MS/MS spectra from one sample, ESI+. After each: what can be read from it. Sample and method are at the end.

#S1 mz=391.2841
strong (>30%): 355.262 [C24H35O2+] 373.272 [C24H37O3+] 391.284 [C24H39O4+ (precursor)]
medium (5-30%): 356.267 337.247 309.259 374.277 193.121 [C12H17O2+] 353.247 371.260 159.118 259.171 173.132 [C13H17+] 161.131 [C12H17+]
Call: Composition C24H39O4+; not identified further. Likely class: Steroids and steroid derivatives. Retention 4.7 min.

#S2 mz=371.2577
strong (>30%): 371.256 [C24H35O3+ (precursor)] 353.245 [C24H33O2+]
medium (5-30%): 335.237 [C24H31O+] 355.261 169.099 [C13H13+] 353.168 354.255 [C24H34O2+•] 95.083 253.192 [C19H25+] 213.164 [C16H21+] 199.147 [C15H19+] 341.242 185.136 369.220
Call: Composition C24H35O3+; not identified further. Possibly formed in the source. Retention 4.3 min.

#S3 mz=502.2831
strong (>30%): 466.262 [C25H40NO5S+]
medium (5-30%): 126.021 [C2H8NO3S+] 467.264 448.251 [C25H38NO4S+] 323.235 [C23H31O+] 120.077 281.229 [C18H33S+] 484.269 [C25H42NO6S+] 136.074 [C8H10NO+] 213.129 [C12H21OS+] 215.141 [C15H19O+] 449.255 159.116 [C12H15+] 500.314
Call: Likely formula C25H43NO7S ([M+H]+, ion C25H44NO7S+). Likely class: Steroids and steroid derivatives. Retention 3.5 min.
Possible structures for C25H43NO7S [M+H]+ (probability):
- 0.14 CC(CC(=O)NCCS(=O)(=O)O)C1CCC2C3C(O)C(O)C4CC(O)CCC4(C)C3CCC12C (in silico)
- 0.06 CC(CC(=O)NCCS(=O)(=O)O)C1CCC2C3C(O)CC4CC(O)CCC4(C)C3CC(O)C12C
- 0.80 not listed

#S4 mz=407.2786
strong (>30%): 371.256 [C24H35O3+] 353.248 [C24H33O2+] 145.101 [C11H13+] 389.266 [C24H37O4+] 373.270 355.261 325.254
medium (5-30%): 387.248 354.257 239.179 197.132 [C15H17+] 405.256 388.259 [C24H36O4+•] 147.115 [C11H15+]
Call: Composition C24H39O5+; not identified further. Likely class: Steroids and steroid derivatives. Retention 4.8 min.

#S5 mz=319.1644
strong (>30%): 166.085 [C9H12NO2+] 319.163 [C17H23N2O4+ (precursor)] 301.152 [C17H21N2O3+] 194.081 [C10H12NO3+] 148.075 [C9H10NO+]
medium (5-30%): 291.171 134.058 [C8H8NO+] 273.164 302.154 317.209 299.198 317.183 195.083 176.069 [C10H10NO2+]
Call: Likely formula C17H22N2O4 ([M+H]+, ion C17H23N2O4+). Retention 3.6 min.

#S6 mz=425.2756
strong (>30%): 425.276 [C21H37N4O5+ (precursor)] 211.143 [C11H19N2O2+] 310.212 183.147 [C10H19N2O+] 120.079
medium (5-30%): 169.134 86.094 197.129 [C10H17N2O2+] 116.068 423.183 215.140 423.226 292.126 136.074
Call: Likely formula C21H36N4O5 ([M+H]+, ion C21H37N4O5+). Retention 3.0 min.
Possible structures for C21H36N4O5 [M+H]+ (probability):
- 0.07 CC(C)CC(N)C(=O)N1CCCC1C(=O)NC(C(=O)N1CCCC1C(=O)O)C(C)C (in silico)
- 0.05 CCC(C)C(N)C(=O)N1CCCC1C(=O)NC(C(=O)N1CCCC1C(=O)O)C(C)C (in silico)
- 0.88 not listed

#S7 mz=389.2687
strong (>30%): 389.269 [C24H37O4+ (precursor)] 371.257 [C24H35O3+] 353.247 [C24H33O2+]
medium (5-30%): 354.252 211.148 [C16H19+] 372.263 197.132 [C15H17+] 159.118 387.252 185.131 [C14H17+] 147.115 [C11H15+] 369.243 157.101 [C12H13+] 177.127 [C12H17O+]
Call: Composition C24H37O4+; not identified further. Likely class: Steroids and steroid derivatives. Retention 4.3 min.

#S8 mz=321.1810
strong (>30%): 168.100 [C9H14NO2+] 321.179 [C17H25N2O4+ (precursor)] 150.091 [C9H12NO+] 303.170 [C17H23N2O3+] 196.096 [C10H14NO3+] 178.086 [C10H12NO2+] 136.074 [C8H10NO+] 148.073 166.085 [C9H12NO2+]
medium (5-30%): 126.089 108.082 194.082 293.188 301.154
Call: Likely formula C17H24N2O4 ([M+H]+, ion C17H25N2O4+). Retention 3.8 min.

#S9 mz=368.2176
strong (>30%): 140.069 [C7H10NO2+] 253.154 [C13H21N2O3+] 173.130 112.074 [C6H10NO+] 225.161 [C17H21+]
medium (5-30%): 116.069 366.197 86.094 120.080 [C8H10N+] 201.124 [C12H15N3+•] 366.227 254.159 166.086 [C9H12NO2+] 180.098
Call: Likely formula C18H29N3O5 ([M+H]+, ion C18H30N3O5+). Likely class: Polypeptides. Retention 3.0 min.
Possible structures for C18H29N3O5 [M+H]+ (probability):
- 0.09 CCC(C)C(NC(=O)C1CCCN1C(C)=O)C(=O)N1CCCC1C(=O)O (in silico)
- 0.08 CC(=O)N1CCCC1C(=O)NC(CC(C)C)C(=O)N1CCCC1C(=O)O (in silico)
- 0.83 not listed

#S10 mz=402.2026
strong (>30%): 140.068 [C7H10NO2+] 287.140 [C19H17N3+•] 116.069 [C5H10NO2+] 112.073
medium (5-30%): 402.205 259.146 [C20H19+] 86.093 288.141 120.079 [C8H10N+] 400.249 136.075 [C8H10NO+] 141.071
weak (<5%): 323.181 285.175
Call: Likely formula C21H27N3O5 ([M+H]+, ion C21H28N3O5+). Likely class: Polypeptides. Retention 3.4 min.
Possible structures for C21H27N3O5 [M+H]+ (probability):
- 0.23 CC(=O)N1CCCC1C(=O)NC(Cc1ccccc1)C(=O)N1CCCC1C(=O)O (in silico)
- 0.77 not listed

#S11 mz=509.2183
strong (>30%): 411.250 [C24H36NaO4+] 429.262 [C24H38NaO5+]
medium (5-30%): 412.252 413.266 [C24H38NaO4+] 355.261 373.272 430.262 509.220 [C24H38NaO8S+ (precursor)]
weak (<5%): 371.261 356.264 414.267 374.275 247.173 426.316
Call: Likely formula C24H38O8S ([M+Na]+, ion C24H38NaO8S+). Likely class: Steroids and steroid derivatives. Retention 4.6 min.

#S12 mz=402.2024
strong (>30%): 140.069 [C7H10NO2+] 287.137 [C16H19N2O3+] 116.068 112.074 [C6H10NO+]
medium (5-30%): 402.202 [C21H28N3O5+ (precursor)] 259.142 [C15H19N2O2+] 120.079 [C8H10N+] 256.196 286.183 288.144 131.081 [C5H11N2O2+] 400.211 263.134 285.182 [C19H25O2+]
Call: Likely formula C21H27N3O5 ([M+H]+, ion C21H28N3O5+). Likely class: Polypeptides. Retention 3.4 min.
Possible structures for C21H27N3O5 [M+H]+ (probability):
- 0.23 CC(=O)N1CCCC1C(=O)NC(Cc1ccccc1)C(=O)N1CCCC1C(=O)O (in silico)
- 0.77 not listed

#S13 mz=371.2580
strong (>30%): 353.248 [C24H33O2+] 371.256 [C24H35O3+ (precursor)]
medium (5-30%): 355.258 354.246 211.146 [C16H19+] 369.229 133.102 197.128 351.228 207.142 227.143 [C16H19O+] 247.169 [C16H23O2+] 163.110 [C11H15O+] 157.100 [C12H13+]
Call: Composition C24H35O3+; not identified further. Likely class: Steroids and steroid derivatives. Possibly formed in the source. Retention 4.3 min.

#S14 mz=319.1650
strong (>30%): 166.085 [C9H12NO2+] 148.074 [C9H10NO+] 194.081 [C10H12NO3+] 301.152 [C17H21N2O3+] 319.165 [C17H23N2O4+ (precursor)]
medium (5-30%): 273.159 [C16H21N2O2+] 302.157 134.057 291.168 [C16H23N2O3+] 176.068 195.086 167.088 259.147 149.083
Call: Likely formula C17H22N2O4 ([M+H]+, ion C17H23N2O4+). Retention 3.8 min.

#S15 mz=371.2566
strong (>30%): 371.258 [C24H35O3+ (precursor)] 353.246 [C24H33O2+]
medium (5-30%): 369.194 145.099 157.100 [C12H13+] 121.101 [C9H13+] 259.175 171.115 [C13H15+] 159.115 [C12H15+] 219.135 [C14H19O2+] 146.110 197.131 [C15H17+] 95.083 317.228
Call: Composition C24H35O3+; not identified further. Possibly formed in the source. Retention 4.3 min.

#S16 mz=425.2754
strong (>30%): 425.275 [C21H37N4O5+ (precursor)] 211.144 [C11H19N2O2+] 310.209 [C16H28N3O3+] 120.079 [C8H10N+] 183.148 [C10H19N2O+]
medium (5-30%): 423.230 116.068 169.133 [C9H17N2O+] 292.133 213.123 [C10H17N2O3+] 86.095 [C5H12N+] 279.165 [C10H23N4O5+] 197.127 [C10H17N2O2+] 311.211
Call: Likely formula C21H36N4O5 ([M+H]+, ion C21H37N4O5+). Retention 3.0 min.
Possible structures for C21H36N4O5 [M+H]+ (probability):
- 0.07 CC(C)CC(N)C(=O)N1CCCC1C(=O)NC(C(=O)N1CCCC1C(=O)O)C(C)C (in silico)
- 0.05 CCC(C)C(N)C(=O)N1CCCC1C(=O)NC(C(=O)N1CCCC1C(=O)O)C(C)C (in silico)
- 0.88 not listed

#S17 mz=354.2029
strong (>30%): 116.069 [C5H10NO2+] 211.143 [C11H19N2O2+] 239.138 [C12H19N2O3+]
medium (5-30%): 98.059 [C5H8NO+] 126.052 354.201 [C17H28N3O5+ (precursor)] 240.140 86.093 352.216 127.056 120.081 [C8H10N+] 129.104 143.077 352.187
Call: Likely formula C17H27N3O5 ([M+H]+, ion C17H28N3O5+). Likely class: Carboxylic acids and derivatives. Retention 2.9 min.
Possible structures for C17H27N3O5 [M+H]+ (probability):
- 0.12 CCC(C)C(NC(=O)C1CCCN1C=O)C(=O)N1CCCC1C(=O)O (in silico)
- 0.06 CC(C)CC(NC(=O)C1CCCN1C=O)C(=O)N1CCCC1C(=O)O (in silico)
- 0.82 not listed

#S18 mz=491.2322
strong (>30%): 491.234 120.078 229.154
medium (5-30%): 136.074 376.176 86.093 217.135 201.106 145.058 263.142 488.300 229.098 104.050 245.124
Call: Unassigned. Retention 3.5 min.

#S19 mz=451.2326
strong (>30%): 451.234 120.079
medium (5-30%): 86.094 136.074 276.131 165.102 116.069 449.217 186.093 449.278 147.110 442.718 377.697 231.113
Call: Not annotated. Retention 3.3 min.

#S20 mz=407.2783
strong (>30%): 353.247 [C24H33O2+] 371.256 [C24H35O3+] 389.267 [C24H37O4+] 199.181
medium (5-30%): 110.069 86.093 159.118 372.267 341.242 405.237 227.176 253.192 161.133 [C12H17+] 239.160
Call: Composition C24H39O5+; not identified further. Retention 3.8 min.

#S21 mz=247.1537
strong (>30%): 229.143 [C12H21O4+]
medium (5-30%): 147.115 [C11H15+] 211.131 [C12H19O3+] 165.127 [C11H17O+] 175.110 [C12H15O+] 230.148 193.125 212.137
weak (<5%): 81.067 157.097 107.084 205.105 119.083 148.118
Call: Likely formula C12H22O5 ([M+H]+, ion C12H23O5+). Retention 3.4 min.
Possible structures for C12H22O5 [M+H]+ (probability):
- 0.30 3-hydroxydodecanedioic acid, O=C(O)CCCCCCCCC(O)CC(=O)O
- 0.05 6-hydroxydodecanedioic acid, O=C(O)CCCCCC(O)CCCCC(=O)O
- 0.05 5-hydroxydodecanedioic acid, O=C(O)CCCCCCC(O)CCCC(=O)O
- 0.05 4-hydroxydodecanedioic acid, O=C(O)CCCCCCCC(O)CCC(=O)O (in silico)
- 0.55 not listed

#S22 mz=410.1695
strong (>30%): 410.167 [C20H25N3NaO5+ (precursor)]
medium (5-30%): 313.117 [C17H17N2O4+] 203.084 [C16H11+] 326.151 267.112 86.096 [C5H12N+] 408.218 215.139 293.208 130.083 116.067 262.095 183.125 170.058 [C9H9NNaO+]
Call: Likely formula C20H25N3O5 ([M+Na]+, ion C20H25N3NaO5+). Likely class: Carboxylic acids and derivatives. This ion alone may not settle the call. Retention 3.3 min.

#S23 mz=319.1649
strong (>30%): 166.086 [C9H12NO2+] 194.081 [C10H12NO3+] 319.165 [C17H23N2O4+ (precursor)] 148.074 [C9H10NO+] 301.155
medium (5-30%): 291.169 [C16H23N2O3+] 302.158 273.158 [C16H21N2O2+] 274.160 134.058 259.141 [C15H19N2O2+] 149.079 176.070 [C10H10NO2+] 167.085 [C13H11+]
Call: Likely formula C17H22N2O4 ([M+H]+, ion C17H23N2O4+). Retention 3.8 min.

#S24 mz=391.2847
strong (>30%): 355.263 [C24H35O2+] 373.273 [C24H37O3+] 389.268 371.259 391.285 [C24H39O4+ (precursor)]
medium (5-30%): 356.264 353.247 372.265 374.276 337.255 213.164 [C16H21+] 199.149 161.131 [C12H17+] 133.101 [C10H13+]
Call: Composition C24H39O4+; not identified further. Likely class: Steroids and steroid derivatives. Retention 4.8 min.

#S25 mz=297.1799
strong (>30%): 182.117 [C10H16NO2+] 154.122 [C9H16NO+]
medium (5-30%): 183.116 [C14H15+] 297.181 [C15H25N2O4+ (precursor)] 264.109 263.157 120.080 [C8H10N+] 224.054 279.175 146.090 133.064 [C9H9O+] 215.051 87.088 251.171
Call: Likely formula C15H24N2O4 ([M+H]+, ion C15H25N2O4+). Likely class: Carboxylic acids and derivatives. Retention 3.1 min.

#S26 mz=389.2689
strong (>30%): 371.258 [C24H35O3+] 353.246 [C24H33O2+] 389.269 [C24H37O4+ (precursor)]
medium (5-30%): 354.252 387.259 372.259 159.115 283.167 211.145 [C16H19+] 81.066 335.230 133.098 143.085 [C11H11+] 351.232
Call: Composition C24H37O4+; not identified further. Likely class: Steroids and steroid derivatives. Retention 4.3 min.
Possible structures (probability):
- 0.04 3beta-Hydroxy-11-oxo-5beta-chol-8-en-24-oic Acid, CC(CCC(=O)O)C1CCC2C3=C(C(=O)CC21C)C1(C)CCC(O)CC1CC3 as [M+H]+
- 0.04 3,12-Diketocholanic acid, CC(CCC(=O)O)C1CCC2C3CCC4CC(=O)CCC4(C)C3CC(=O)C12C as [M+H]+
- 0.03 3beta,7alpha,12alpha-Trihydroxychol-5-en-24-oic Acid, CC(CCC(=O)O)C1CCC2C3C(O)C=C4CC(O)CCC4(C)C3CC(O)C12C as [M+H-H2O]+
- 0.89 not listed

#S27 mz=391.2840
strong (>30%): 355.263 [C24H35O2+] 373.274 [C24H37O3+]
medium (5-30%): 391.286 [C24H39O4+ (precursor)] 356.266 374.275 337.254 159.115 [C12H15+] 213.164 [C16H21+] 261.182 [C17H25O2+] 371.258 199.147 [C15H19+] 245.154 147.115 [C11H15+] 161.130
Call: Composition C24H39O4+; not identified further. Likely class: Steroids and steroid derivatives. Retention 4.7 min.

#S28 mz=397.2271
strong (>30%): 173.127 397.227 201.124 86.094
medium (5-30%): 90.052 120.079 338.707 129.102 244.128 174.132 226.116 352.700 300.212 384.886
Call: Unknown. Retention 3.2 min.

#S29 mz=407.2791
strong (>30%): 371.257 [C24H35O3+] 353.248 [C24H33O2+] 389.265 [C24H37O4+] 355.264 407.278 [C24H39O5+ (precursor)] 213.162 [C16H21+] 373.275 390.269 405.265 372.264 [C24H36O3+•]
medium (5-30%): 171.117 [C13H15+] 387.250 335.237 [C24H31O+] 388.257 [C24H36O4+•]
Call: Composition C24H39O5+; not identified further. Likely class: Steroids and steroid derivatives. Retention 4.8 min.

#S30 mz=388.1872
strong (>30%): 116.069 [C5H10NO2+] 245.129 [C19H17+] 126.052 273.123 [C15H17N2O3+]
medium (5-30%): 98.057 388.187 [C20H26N3O5+ (precursor)] 274.124 86.094 120.079 [C8H10N+] 217.134 130.085 [C6H12NO2+] 159.089 258.126 [C19H16N+] 207.114
Call: Likely formula C20H25N3O5 ([M+H]+, ion C20H26N3O5+). Likely class: Carboxylic acids and derivatives. Retention 3.3 min.
Possible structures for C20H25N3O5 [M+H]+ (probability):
- 0.20 O=CN1CCCC1C(=O)NC(Cc1ccccc1)C(=O)N1CCCC1C(=O)O (in silico)
- 0.80 not listed

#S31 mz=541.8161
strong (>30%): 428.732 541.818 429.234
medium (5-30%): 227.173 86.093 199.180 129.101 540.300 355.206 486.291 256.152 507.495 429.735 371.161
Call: No annotation. Retention 3.8 min.

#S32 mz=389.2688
strong (>30%): 371.257 [C24H35O3+] 353.247 [C24H33O2+] 389.268 [C24H37O4+ (precursor)]
medium (5-30%): 372.260 354.251 335.237 [C24H31O+] 387.252 211.147 [C16H19+] 197.131 [C15H17+] 225.162 [C17H21+]
weak (<5%): 157.100 [C12H13+] 351.231 185.132 [C14H17+] 336.237
Call: Composition C24H37O4+; not identified further. Likely class: Steroids and steroid derivatives. Retention 4.3 min.

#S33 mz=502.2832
strong (>30%): 466.263 [C25H40NO5S+]
medium (5-30%): 467.267 484.274 323.236 448.256 86.092 120.077 126.020 159.120 [C9H19S+] 136.073 341.246 [C23H33O2+] 502.288 185.136 [C11H21S+] 281.226 [C18H33S+]
Call: Likely formula C25H43NO7S ([M+H]+, ion C25H44NO7S+). Likely class: Steroids and steroid derivatives. Retention 3.5 min.
Possible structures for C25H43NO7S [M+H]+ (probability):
- 0.14 CC(CC(=O)NCCS(=O)(=O)O)C1CCC2C3C(O)C(O)C4CC(O)CCC4(C)C3CCC12C (in silico)
- 0.06 CC(CC(=O)NCCS(=O)(=O)O)C1CCC2C3C(O)CC4CC(O)CCC4(C)C3CC(O)C12C
- 0.80 not listed

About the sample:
Organism or sample type: Mus musculus
Acquired on: maXis
Preparation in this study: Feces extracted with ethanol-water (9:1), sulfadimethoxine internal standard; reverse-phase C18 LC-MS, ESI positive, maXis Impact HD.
Run details: health: NASH, HCC, no IgA; method: reverse phase C18, ESI positive, maXis Impact HD; antibiotics: none; strain: C57Bl/6; material: feces; time: 11 months; genotype: Iga knockout; extract: ethanol-water (9:1); treatment: high-fat diet
Study: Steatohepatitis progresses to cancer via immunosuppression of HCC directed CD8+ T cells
